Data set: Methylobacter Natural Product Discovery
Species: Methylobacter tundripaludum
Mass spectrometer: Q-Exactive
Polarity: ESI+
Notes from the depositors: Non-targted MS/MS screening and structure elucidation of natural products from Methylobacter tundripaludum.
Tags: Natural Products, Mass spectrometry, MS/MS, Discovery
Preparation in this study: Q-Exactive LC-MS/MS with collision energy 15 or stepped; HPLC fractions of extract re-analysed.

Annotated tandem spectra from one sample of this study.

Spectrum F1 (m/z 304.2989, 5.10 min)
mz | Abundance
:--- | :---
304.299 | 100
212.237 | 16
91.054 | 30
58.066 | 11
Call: [M]+ of C21H38N: Benzododecinium, CCCCCCCCCCCC[N+](C)(C)Cc1ccccc1, or an isomer much like it.
Ranked candidates for C21H38N [M]+: Benzododecinium, CCCCCCCCCCCC[N+](C)(C)Cc1ccccc1 (0.97) | not listed (0.03)
Assigned peaks: 304.299: precursor | 212.237: C14H30N+ (loss of C7H8) | 91.054: C7H7+ | 58.066: C3H8N+

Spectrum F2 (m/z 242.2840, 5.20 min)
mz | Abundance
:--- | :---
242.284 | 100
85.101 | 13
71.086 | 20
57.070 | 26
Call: Composition C16H36N+; not identified further.
Assigned peaks: 242.284: precursor | 85.101: C6H13+ | 71.086: C5H11+ | 57.070: C4H9+

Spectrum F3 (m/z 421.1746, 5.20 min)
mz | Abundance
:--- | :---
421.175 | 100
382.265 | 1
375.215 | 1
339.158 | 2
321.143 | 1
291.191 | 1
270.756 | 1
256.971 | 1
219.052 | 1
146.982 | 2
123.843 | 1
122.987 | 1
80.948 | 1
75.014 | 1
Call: Unknown.

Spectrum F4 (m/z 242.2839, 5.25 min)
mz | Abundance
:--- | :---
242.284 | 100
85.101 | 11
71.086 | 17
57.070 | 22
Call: Composition C16H36N+; not identified further.
Assigned peaks: 242.284: precursor | 85.101: C6H13+ | 71.086: C5H11+ | 57.070: C4H9+

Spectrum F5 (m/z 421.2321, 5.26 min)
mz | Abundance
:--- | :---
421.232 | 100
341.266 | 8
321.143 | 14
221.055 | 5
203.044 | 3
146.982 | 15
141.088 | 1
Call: Likely formula C18H39O7P ([M+Na]+, ion C18H39NaO7P+). Likely class: Organic phosphoric acids and derivatives.
Ranked candidates for C18H39O7P [M+Na]+: Tri(butoxyethyl)phosphate, CCCCOCCOP(=O)(OCCOCCCC)OCCOCCCC (0.17) | not listed (0.83)
Assigned peaks: 421.232: precursor | 341.266: C18H38NaO4+ (loss of HPO3) | 321.143: C12H27NaO6P+ | 221.055: C6H15NaO5P+ | 203.044: C6H13NaO4P+ | 146.982: C2H5NaO4P+ | 141.088: C6H14NaO2+

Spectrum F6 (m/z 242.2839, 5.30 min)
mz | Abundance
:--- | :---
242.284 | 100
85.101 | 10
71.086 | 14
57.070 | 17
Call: Composition C16H36N+; not identified further.
Assigned peaks: 242.284: precursor | 85.101: C6H13+ | 71.086: C5H11+ | 57.070: C4H9+

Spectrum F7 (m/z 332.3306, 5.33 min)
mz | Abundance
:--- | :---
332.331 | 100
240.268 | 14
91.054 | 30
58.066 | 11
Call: [M]+ of C23H42N: Benzyl-dimethyl-tetradecylammonium, CCCCCCCCCCCCCC[N+](C)(C)Cc1ccccc1, or an isomer much like it.
Ranked candidates for C23H42N [M]+: Benzyl-dimethyl-tetradecylammonium, CCCCCCCCCCCCCC[N+](C)(C)Cc1ccccc1 (0.97) | not listed (0.03)
Assigned peaks: 332.331: precursor | 240.268: C16H34N+ (loss of C7H8) | 91.054: C7H7+ | 58.066: C3H8N+

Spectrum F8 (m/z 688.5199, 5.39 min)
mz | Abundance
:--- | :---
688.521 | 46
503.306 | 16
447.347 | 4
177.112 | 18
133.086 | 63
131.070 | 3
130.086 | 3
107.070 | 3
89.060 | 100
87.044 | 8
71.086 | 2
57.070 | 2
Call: Level 3: related to the [M+NH4]+ ion of Polidocanol, CCCCCCCCCCCCOCCOCCOCCOCCOCCOCCOCCOCCOCCO, with +C4H8O2 (+88.0524 Da). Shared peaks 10, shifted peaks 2. Likely C34H70O12, observed as [M+NH4]+. The link is tentative.
Assigned peaks: 688.521: precursor | 503.306: C22H47O12+ | 177.112: C8H17O4+ | 133.086: C6H13O3+ | 131.070: C6H11O3+ | 107.070: C4H11O3+ | 89.060: C4H9O2+ | 87.044: C4H7O2+ | 71.086: C5H11+ | 57.070: C4H9+

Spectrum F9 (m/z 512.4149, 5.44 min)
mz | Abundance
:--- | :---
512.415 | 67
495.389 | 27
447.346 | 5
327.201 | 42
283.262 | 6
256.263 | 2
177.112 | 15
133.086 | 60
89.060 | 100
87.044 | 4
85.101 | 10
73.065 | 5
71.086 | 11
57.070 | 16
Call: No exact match. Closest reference: Polidocanol, CCCCCCCCCCCCOCCOCCOCCOCCOCCOCCOCCOCCOCCO ([M+NH4]+ 600.4681), shifted by -88.0524 (-C4H8O2). (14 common, 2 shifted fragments) Ion C26H58NO8+, neutral C26H54O8. The scaffold is a hypothesis.
Assigned peaks: 512.415: precursor | 495.389: C26H55O8+ (loss of NH3) | 327.201: C14H31O8+ | 177.112: C8H17O4+ | 133.086: C6H13O3+ | 89.060: C4H9O2+ | 87.044: C4H7O2+ | 85.101: C6H13+ | 73.065: C4H9O+ | 71.086: C5H11+ | 57.070: C4H9+

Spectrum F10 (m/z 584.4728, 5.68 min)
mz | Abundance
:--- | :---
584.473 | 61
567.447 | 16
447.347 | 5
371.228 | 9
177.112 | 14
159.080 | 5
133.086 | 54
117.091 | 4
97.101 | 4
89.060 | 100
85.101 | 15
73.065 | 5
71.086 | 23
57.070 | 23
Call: Likely formula C30H62O9 ([M+NH4]+, ion C30H66NO9+).
Ranked candidates for C30H62O9 [M+NH4]+: CCCCCCCCCCCCCCOCCOCCOCCOCCOCCOCCOCCOCCO (0.50) | not listed (0.50)
Assigned peaks: 584.473: precursor | 567.447: C30H63O9+ (loss of NH3) | 371.228: C16H35O9+ | 177.112: C8H17O4+ | 159.080: C11H11O+ | 133.086: C6H13O3+ | 117.091: C6H13O2+ | 89.060: C4H9O2+ | 85.101: C6H13+ | 73.065: C4H9O+ | 71.086: C5H11+ | 57.070: C4H9+

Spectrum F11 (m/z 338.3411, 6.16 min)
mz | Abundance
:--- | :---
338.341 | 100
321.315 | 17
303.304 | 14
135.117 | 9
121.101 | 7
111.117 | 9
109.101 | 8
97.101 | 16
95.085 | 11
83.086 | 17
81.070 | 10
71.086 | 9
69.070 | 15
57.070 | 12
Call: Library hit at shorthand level: FA 22:1 amide | C22H43NO | [M+H]+.
Assigned peaks: 338.341: precursor | 321.315: C22H41O+ (loss of NH3) | 303.304: C22H39+ (loss of H2O + NH3) | 135.117: C10H15+ | 121.101: C9H13+ | 111.117: C8H15+ | 109.101: C8H13+ | 97.101: C7H13+ | 95.085: C7H11+ | 83.086: C6H11+ | 81.070: C6H9+ | 71.086: C5H11+ | 69.070: C5H9+ | 57.070: C4H9+
